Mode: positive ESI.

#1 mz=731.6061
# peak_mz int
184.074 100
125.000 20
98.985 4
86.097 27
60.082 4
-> [M+H]+ of SM 36:1;O2, C41H83N2O6P (rule-based lipid annotation). Elutes at 4.5 min.
Assigned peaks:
  184.074 = C5H15NO4P+
  125.000 = C2H6O4P+
  86.097 = C5H12N+

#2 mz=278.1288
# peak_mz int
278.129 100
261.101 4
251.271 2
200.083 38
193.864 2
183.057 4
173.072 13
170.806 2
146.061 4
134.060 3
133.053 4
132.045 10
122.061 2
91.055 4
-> Formula C17H15N3O, ion [M+H]+. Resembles Coelenteramine (Nc1ncc(-c2ccc(O)cc2)nc1Cc1ccccc1) but not peak for peak; possibly an isomer. Class: Benzenoids / Phenols. Elutes at 4.5 min.
Assigned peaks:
  278.129 = C17H16N3O+ (precursor)
  200.083 = C11H10N3O+
  173.072 = C10H9N2O+
  146.061 = C9H8NO+
  132.045 = C8H6NO+

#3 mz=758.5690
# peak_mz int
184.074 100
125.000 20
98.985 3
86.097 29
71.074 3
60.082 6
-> Lipid: PC 34:2 (C42H80NO8P, [M+H]+). Elutes at 4.5 min.
Assigned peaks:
  184.074 = C5H15NO4P+
  125.000 = C2H6O4P+
  86.097 = C5H12N+
  60.082 = C3H10N+

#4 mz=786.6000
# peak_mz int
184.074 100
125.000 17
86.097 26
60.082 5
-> Lipid: PC 36:2 (C44H84NO8P, [M+H]+). Elutes at 4.5 min.
Assigned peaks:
  184.074 = C5H15NO4P+
  125.000 = C2H6O4P+
  86.097 = C5H12N+
  60.082 = C3H10N+

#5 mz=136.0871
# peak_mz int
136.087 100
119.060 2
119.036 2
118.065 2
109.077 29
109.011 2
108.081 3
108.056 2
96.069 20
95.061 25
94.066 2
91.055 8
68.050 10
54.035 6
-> Composition C7H10N3+; not identified further. Elutes at 4.5 min.
Assigned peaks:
  136.087 = C7H10N3+ (precursor)
  119.060 = C7H7N2+
  109.077 = C6H9N2+
  108.056 = C5H6N3+
  95.061 = C5H7N2+
  94.066 = C6H8N+
  68.050 = C4H6N+
  54.035 = C3H4N+

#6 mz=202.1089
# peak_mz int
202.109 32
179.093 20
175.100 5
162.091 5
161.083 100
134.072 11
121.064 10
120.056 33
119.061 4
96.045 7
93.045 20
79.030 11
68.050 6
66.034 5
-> Composition C10H12N5+; not identified further. Elutes at 4.5 min.
Assigned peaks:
  202.109 = C10H12N5+ (precursor)
  175.100 = C9H11N4+
  161.083 = C8H9N4+
  134.072 = C7H8N3+
  121.064 = C6H7N3+•
  120.056 = C6H6N3+
  119.061 = C7H7N2+
  93.045 = C5H5N2+
  79.030 = C4H3N2+
  68.050 = C4H6N+
  66.034 = C4H4N+

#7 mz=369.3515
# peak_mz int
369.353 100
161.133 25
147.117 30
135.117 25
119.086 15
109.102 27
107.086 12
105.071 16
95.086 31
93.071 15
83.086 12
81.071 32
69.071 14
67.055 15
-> Composition C27H45+; not identified further. Elutes at 4.5 min.
Assigned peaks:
  369.353 = C27H45+ (precursor)
  161.133 = C12H17+
  147.117 = C11H15+
  135.117 = C10H15+
  119.086 = C9H11+
  109.102 = C8H13+
  107.086 = C8H11+
  105.071 = C8H9+
  95.086 = C7H11+
  93.071 = C7H9+
  83.086 = C6H11+
  81.071 = C6H9+
  69.071 = C5H9+
  67.055 = C5H7+

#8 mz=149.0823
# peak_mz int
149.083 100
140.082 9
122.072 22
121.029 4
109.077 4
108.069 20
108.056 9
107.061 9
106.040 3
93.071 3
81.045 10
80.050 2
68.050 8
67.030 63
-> Composition C7H9N4+; not identified further. Elutes at 4.5 min.
Assigned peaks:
  149.083 = C7H9N4+ (precursor)
  122.072 = C6H8N3+
  109.077 = C6H9N2+
  108.069 = C6H8N2+•
  108.056 = C5H6N3+
  107.061 = C6H7N2+
  106.040 = C5H4N3+
  81.045 = C4H5N2+
  68.050 = C4H6N+
  67.030 = C3H3N2+

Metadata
Species: Mus musculus
Instrument: Q Exactive Plus
Treatment: influenza A virus infection
Method: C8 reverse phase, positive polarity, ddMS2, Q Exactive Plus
Material: plasma
Health: influenza
Extract: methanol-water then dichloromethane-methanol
Latitude and longitude as deposited: 35.19 N, 97.44 W
Dataset: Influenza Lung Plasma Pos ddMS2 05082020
